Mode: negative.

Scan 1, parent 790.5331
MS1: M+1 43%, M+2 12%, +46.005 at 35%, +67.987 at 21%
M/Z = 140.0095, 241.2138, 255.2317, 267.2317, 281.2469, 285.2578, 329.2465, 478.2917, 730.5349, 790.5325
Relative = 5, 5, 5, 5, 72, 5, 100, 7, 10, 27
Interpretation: Level 3: PE 18:1_22:5 | C45H78NO8P | [M-H]-. Retention 9.5 min. CE 25.
Assigned peaks: 255.2317: C16H31O2-; 267.2317: C17H31O2-; 281.2469: C18H33O2-; 329.2465: C22H33O2-; 478.2917: C23H45NO7P-; 790.5325: C45H77NO8P- (precursor)

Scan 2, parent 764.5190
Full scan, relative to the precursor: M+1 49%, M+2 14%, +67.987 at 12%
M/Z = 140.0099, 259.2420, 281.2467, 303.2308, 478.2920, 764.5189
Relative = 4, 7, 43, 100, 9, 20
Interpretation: Fragments are those of a phosphatidylethanolamine. Mass fits PE 18:1_20:4, C43H76NO8P, as [M-H]-. Retention 9.5 min. CE 25.
Assigned peaks: 259.2420: C19H31-; 281.2467: C18H33O2-; 303.2308: C20H31O2-; 478.2920: C23H45NO7P-; 764.5189: C43H75NO8P- (precursor)

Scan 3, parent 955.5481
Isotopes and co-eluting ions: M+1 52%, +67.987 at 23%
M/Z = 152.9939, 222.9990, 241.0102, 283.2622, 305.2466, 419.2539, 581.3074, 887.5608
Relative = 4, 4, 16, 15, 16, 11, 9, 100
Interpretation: [M-H+HCOONa]- of PI 38:3, C47H85O13P. Another ion of the same compound would help confirm this. Retention 9.5 min. CE 25.
Assigned peaks: 283.2622: C18H35O2-; 305.2466: C20H33O2-; 887.5608: C47H84O13P- (loss of CHNaO2)

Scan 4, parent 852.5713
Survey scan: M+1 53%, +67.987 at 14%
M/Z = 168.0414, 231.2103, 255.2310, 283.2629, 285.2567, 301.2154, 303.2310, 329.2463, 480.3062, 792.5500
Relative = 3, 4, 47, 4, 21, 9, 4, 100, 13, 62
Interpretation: Head-group and chain ions give phosphatidylcholine: PC 16:0_22:5, C46H82NO8P, [M+HCOO]-. Chain lengths come from the fragments; sn-positions and double-bond positions are open. Retention 9.5 min. CE 25.
Assigned peaks: 255.2310: C16H31O2-; 283.2629: C18H35O2-; 285.2567: C21H33-; 301.2154: C20H29O2-; 329.2463: C22H33O2-; 480.3062: C23H47NO7P-; 792.5500: C45H79NO8P- (loss of C2H4O2)

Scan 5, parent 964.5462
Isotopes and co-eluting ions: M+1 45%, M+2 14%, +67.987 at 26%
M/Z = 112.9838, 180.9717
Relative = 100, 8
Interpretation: The ion is C49H82F3NO12P-. Another ion of the same compound would help confirm this. Retention 9.5 min. CE 25.

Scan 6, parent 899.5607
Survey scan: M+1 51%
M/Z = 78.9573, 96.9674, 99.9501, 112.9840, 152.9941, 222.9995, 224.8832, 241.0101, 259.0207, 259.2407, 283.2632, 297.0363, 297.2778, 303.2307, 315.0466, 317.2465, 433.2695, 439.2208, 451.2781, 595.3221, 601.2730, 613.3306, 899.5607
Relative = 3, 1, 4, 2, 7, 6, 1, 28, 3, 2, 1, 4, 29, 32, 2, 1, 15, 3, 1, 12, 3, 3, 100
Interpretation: Lipid: PI 19:0_20:4 (C48H85O13P, [M-H]-). Retention 9.5 min. CE 25.
Assigned peaks: 152.9941: C3H6O5P-; 222.9995: C6H8O7P-; 241.0101: C6H10O8P-; 259.0207: C6H12O9P-; 259.2407: C19H31-; 297.0363: C9H14O9P-; 297.2778: C19H37O2-; 303.2307: C20H31O2-; 315.0466: C9H16O10P-; 317.2465: C21H33O2-; 433.2695: C22H42O6P-; 439.2208: C23H36O6P-; 595.3221: C28H52O11P-; 601.2730: C29H46O11P-; 613.3306: C28H54O12P-; 899.5607: C48H84O13P- (precursor)

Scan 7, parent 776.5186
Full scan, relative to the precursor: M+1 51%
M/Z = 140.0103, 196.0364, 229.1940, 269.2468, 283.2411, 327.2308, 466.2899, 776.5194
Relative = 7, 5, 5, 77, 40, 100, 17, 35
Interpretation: Fragments are those of a phosphatidylethanolamine. Mass fits PE 17:0_22:6, C44H76NO8P, as [M-H]-. Chain lengths come from the fragments; sn-positions and double-bond positions are open. Retention 9.6 min. CE 25.
Assigned peaks: 140.0103: C2H7NO4P-; 196.0364: C5H11NO5P-; 229.1940: C17H25-; 269.2468: C17H33O2-; 283.2411: C21H31-; 327.2308: C22H31O2-; 466.2899: C22H45NO7P-; 776.5194: C44H75NO8P- (precursor)

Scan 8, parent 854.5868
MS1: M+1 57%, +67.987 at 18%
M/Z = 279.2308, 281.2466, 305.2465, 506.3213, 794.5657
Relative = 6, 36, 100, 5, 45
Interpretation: [M+HCOO]- of PC 18:1_20:3, C46H84NO8P (rule-based lipid annotation). Retention 9.6 min. CE 25.
Assigned peaks: 279.2308: C18H31O2-; 281.2466: C18H33O2-; 305.2465: C20H33O2-; 506.3213: C25H49NO7P-; 794.5657: C45H81NO8P- (loss of C2H4O2)

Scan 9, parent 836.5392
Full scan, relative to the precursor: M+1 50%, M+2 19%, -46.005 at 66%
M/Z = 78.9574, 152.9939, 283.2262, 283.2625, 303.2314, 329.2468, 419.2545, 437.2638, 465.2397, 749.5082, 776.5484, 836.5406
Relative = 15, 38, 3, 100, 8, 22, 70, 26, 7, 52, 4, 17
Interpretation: Level 3: PS 18:0_22:5 | C46H80NO10P | [M-H]-. Retention 9.6 min. CE 25.
Assigned peaks: 152.9939: C3H6O5P-; 283.2625: C18H35O2-; 303.2314: C20H31O2-; 329.2468: C22H33O2-; 437.2638: C21H42O7P-; 749.5082: C43H74O8P- (loss of C3H5NO2); 836.5406: C46H79NO10P- (precursor)

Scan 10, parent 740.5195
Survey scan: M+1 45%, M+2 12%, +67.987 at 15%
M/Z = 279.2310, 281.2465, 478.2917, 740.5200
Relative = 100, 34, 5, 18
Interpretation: Lipid: PE 18:1_18:2 (C41H76NO8P, [M-H]-). Retention 9.7 min. CE 25.
Assigned peaks: 279.2310: C18H31O2-; 281.2465: C18H33O2-; 478.2917: C23H45NO7P-; 740.5200: C41H75NO8P- (precursor)

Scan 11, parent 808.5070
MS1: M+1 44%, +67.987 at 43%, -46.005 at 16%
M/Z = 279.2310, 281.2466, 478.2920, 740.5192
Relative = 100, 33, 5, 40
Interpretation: The ion is C42H76NNaO10P-. Likely class: Glycerophospholipids. Another ion of the same compound would help confirm this. Retention 9.7 min. CE 25.
Assigned peaks: 279.2310: C18H31O2-; 281.2466: C18H33O2-; 478.2920: C23H45NO7P-; 740.5192: C41H75NO8P- (loss of CHNaO2)

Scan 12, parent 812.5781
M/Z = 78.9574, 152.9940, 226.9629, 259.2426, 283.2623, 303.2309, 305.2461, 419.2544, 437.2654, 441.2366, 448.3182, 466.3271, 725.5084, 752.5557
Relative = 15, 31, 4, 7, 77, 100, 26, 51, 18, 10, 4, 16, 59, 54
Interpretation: C45H83NO9P-; most likely C44H82NO7P as [M+HCOO]-. No structure assigned. Retention 9.7 min. CE 25.
Assigned peaks: 152.9940: C3H6O5P-; 283.2623: C18H35O2-; 303.2309: C20H31O2-; 305.2461: C20H33O2-; 419.2544: C21H40O6P-; 441.2366: C23H38O6P-; 466.3271: C23H49NO6P-; 725.5084: C41H74O8P- (loss of C4H9NO); 752.5557: C43H79NO7P- (loss of C2H4O2)

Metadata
Species: Mus musculus
Mass spectrometer: Thermo Q Exactive Plus Orbitrap
Preparation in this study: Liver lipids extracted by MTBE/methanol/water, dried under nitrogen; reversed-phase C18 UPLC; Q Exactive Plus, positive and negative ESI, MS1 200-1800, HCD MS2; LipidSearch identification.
Sample metadata: method: negative mode, reversed phase C18; time: 16 weeks; treatment: normal diet; material: liver; genotype: LBP overexpression knock-in (LBP KI/KI)
Dataset: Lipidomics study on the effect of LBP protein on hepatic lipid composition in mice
